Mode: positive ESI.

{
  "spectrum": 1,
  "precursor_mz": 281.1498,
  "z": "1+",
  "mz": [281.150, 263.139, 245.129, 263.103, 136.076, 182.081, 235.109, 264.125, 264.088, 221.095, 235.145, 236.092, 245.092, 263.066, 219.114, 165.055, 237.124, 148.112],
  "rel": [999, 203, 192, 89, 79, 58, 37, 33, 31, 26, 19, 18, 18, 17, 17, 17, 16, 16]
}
Composition C14H21N2O4+; not identified further. Retention 1.9 min.
Peak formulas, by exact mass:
- m/z 136.076 C8H10NO+
- m/z 148.112 C10H14N+
- m/z 165.055 C9H9O3+
- m/z 182.081 C9H12NO3+ (C5H9NO lost)
- m/z 219.114 C12H15N2O2+ (C2H6O2 lost)
- m/z 235.145 C13H19N2O2+ (CH2O2 lost)
- m/z 236.092 C12H14NO4+ (C2H7N lost)
- m/z 237.124 C12H17N2O3+ (C2H4O lost)
- m/z 245.129 C14H17N2O2+ (2 H2O lost)
- m/z 263.139 C14H19N2O3+ (H2O lost)
- m/z 281.150 C14H21N2O4+ (precursor)

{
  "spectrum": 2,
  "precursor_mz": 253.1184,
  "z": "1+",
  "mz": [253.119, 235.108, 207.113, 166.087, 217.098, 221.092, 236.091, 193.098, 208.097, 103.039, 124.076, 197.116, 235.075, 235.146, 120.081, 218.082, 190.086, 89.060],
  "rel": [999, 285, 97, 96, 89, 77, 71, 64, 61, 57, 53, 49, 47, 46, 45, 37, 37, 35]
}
Composition C12H17N2O4+; not identified further. Retention 1.9 min.
Peak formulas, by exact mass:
- m/z 89.060 C4H9O2+
- m/z 103.039 C4H7O3+
- m/z 120.081 C8H10N+
- m/z 124.076 C7H10NO+
- m/z 166.087 C9H12NO2+ (C3H5NO2 lost)
- m/z 190.086 C11H12NO2+ (CH5NO2 lost)
- m/z 193.098 C10H13N2O2+ (C2H4O2 lost)
- m/z 207.113 C11H15N2O2+ (CH2O2 lost)
- m/z 208.097 C11H14NO3+ (CH3NO lost)
- m/z 217.098 C12H13N2O2+ (2 H2O lost)
- m/z 218.082 C12H12NO3+ (H2O + NH3 lost)
- m/z 221.092 C11H13N2O3+ (CH4O lost)
- m/z 235.108 C12H15N2O3+ (H2O lost)
- m/z 253.119 C12H17N2O4+ (precursor)

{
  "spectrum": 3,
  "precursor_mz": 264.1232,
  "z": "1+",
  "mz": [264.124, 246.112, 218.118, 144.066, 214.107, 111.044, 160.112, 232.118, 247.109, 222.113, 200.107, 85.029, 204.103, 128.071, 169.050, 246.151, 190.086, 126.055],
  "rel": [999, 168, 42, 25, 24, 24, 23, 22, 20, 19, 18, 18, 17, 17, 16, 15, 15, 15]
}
Composition C14H18NO4+; not identified further. Retention 1.9 min.
Peak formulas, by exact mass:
- m/z 85.029 C4H5O2+
- m/z 111.044 C6H7O2+
- m/z 126.055 C6H8NO2+
- m/z 128.071 C6H10NO2+
- m/z 144.066 C6H10NO3+
- m/z 160.112 C11H14N+
- m/z 169.050 C8H9O4+ (C6H9N lost)
- m/z 190.086 C11H12NO2+ (C3H6O2 lost)
- m/z 200.107 C13H14NO+ (CH2O2 + H2O lost)
- m/z 204.103 C12H14NO2+ (C2H4O2 lost)
- m/z 218.118 C13H16NO2+ (CH2O2 lost)
- m/z 222.113 C12H16NO3+ (C2H2O lost)
- m/z 246.112 C14H16NO3+ (H2O lost)
- m/z 264.124 C14H18NO4+ (precursor)

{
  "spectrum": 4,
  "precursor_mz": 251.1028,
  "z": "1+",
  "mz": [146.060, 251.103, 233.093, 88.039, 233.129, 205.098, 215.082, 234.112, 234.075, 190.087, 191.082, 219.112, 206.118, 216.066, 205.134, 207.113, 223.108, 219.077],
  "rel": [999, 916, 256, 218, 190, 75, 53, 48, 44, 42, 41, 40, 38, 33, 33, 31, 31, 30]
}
Composition C12H15N2O4+; not identified further. Retention 1.9 min.
Peak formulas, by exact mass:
- m/z 88.039 C3H6NO2+
- m/z 146.060 C9H8NO+
- m/z 190.087 C11H12NO2+ (CH3NO2 lost)
- m/z 191.082 C10H11N2O2+ (C2H4O2 lost)
- m/z 205.098 C11H13N2O2+ (CH2O2 lost)
- m/z 215.082 C12H11N2O2+ (2 H2O lost)
- m/z 233.093 C12H13N2O3+ (H2O lost)
- m/z 234.075 C12H12NO4+ (NH3 lost)
- m/z 251.103 C12H15N2O4+ (precursor)

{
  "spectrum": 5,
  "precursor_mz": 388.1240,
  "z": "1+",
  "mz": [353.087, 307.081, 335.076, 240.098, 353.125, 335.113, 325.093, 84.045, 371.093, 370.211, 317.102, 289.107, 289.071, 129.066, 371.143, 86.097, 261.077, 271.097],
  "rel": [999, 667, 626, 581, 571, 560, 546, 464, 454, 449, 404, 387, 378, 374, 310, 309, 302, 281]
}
Composition C16H22NO10+; not identified further. Retention 1.9 min.
Peak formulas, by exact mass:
- m/z 261.077 C14H13O5+
- m/z 289.071 C15H13O6+ (CH9NO4 lost)
- m/z 307.081 C15H15O7+ (CH7NO3 lost)
- m/z 325.093 C15H17O8+ (CH5NO2 lost)
- m/z 335.076 C16H15O8+ (2 H2O + NH3 lost)
- m/z 353.087 C16H17O9+ (H2O + NH3 lost)

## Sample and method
Source given for the study: Ocean Environmental Samples
Mass spectrometer: Q Exactive
Study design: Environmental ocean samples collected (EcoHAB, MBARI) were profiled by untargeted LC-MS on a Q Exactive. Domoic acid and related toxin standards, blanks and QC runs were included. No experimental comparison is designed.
Method: Q Exactive
Data set: 220420 EcoHABMBARI0421 EnvMetabOrbi
Keywords: Ocean
